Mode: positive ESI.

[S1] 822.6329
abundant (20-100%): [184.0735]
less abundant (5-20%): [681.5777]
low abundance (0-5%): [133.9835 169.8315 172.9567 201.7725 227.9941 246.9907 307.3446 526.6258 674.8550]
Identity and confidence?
Not annotated.

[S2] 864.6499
abundant (20-100%): [184.0734 [C5H15NO4P+]]
low abundance (0-5%): [80.0145 86.0964 538.2432]
Which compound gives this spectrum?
Ion C50H91NO8P+, likely [M+H]+ of C50H90NO8P; structure open. Class: Glycerophospholipids. Confidence 0.92.

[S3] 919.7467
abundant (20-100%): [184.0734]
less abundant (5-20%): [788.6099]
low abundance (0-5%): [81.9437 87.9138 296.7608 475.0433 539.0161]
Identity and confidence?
No confident match or formula.

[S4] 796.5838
abundant (20-100%): [184.0734 [C5H15NO4P+] 655.5665 [C43H75O4+]]
low abundance (0-5%): [57.0702 [C4H9+] 67.0544 71.0857 81.0701 [C6H9+] 83.0856 85.1011 93.0699 95.0857 [C7H11+] 97.1013 109.1012 123.1174 203.1792]
Best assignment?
Ion formula C45H83NO8P+; adduct and structure open. Class: Glycerophospholipids. Confidence 0.99.

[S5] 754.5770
abundant (20-100%): [365.3045 [C23H41O3+] 390.2771 [C20H41NO4P+]]
less abundant (5-20%): [94.1236 135.1171 [C10H15+] 184.0737 [C5H15NO4P+] 197.9157 291.8072 481.5244 616.3680 633.0240]
Best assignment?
Ion formula C43H81NO7P+; adduct and structure open. Class: Glycerophospholipids. Confidence 0.99.

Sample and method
Species: Homo sapiens
Mass spectrometer: Thermo Q Exactive Orbitrap
Genotype: THEM6 knockout 2 (CRISPR)
Material: prostate cancer cells
Extract: butanol-methanol 1:1
Strain: 22Rv1
Sample metadata: chromatography: Reversed phase; Acquity CSH C18 (100 x 2.1mm, 1.7um); condition: 22rv1_T6_KO2
Study: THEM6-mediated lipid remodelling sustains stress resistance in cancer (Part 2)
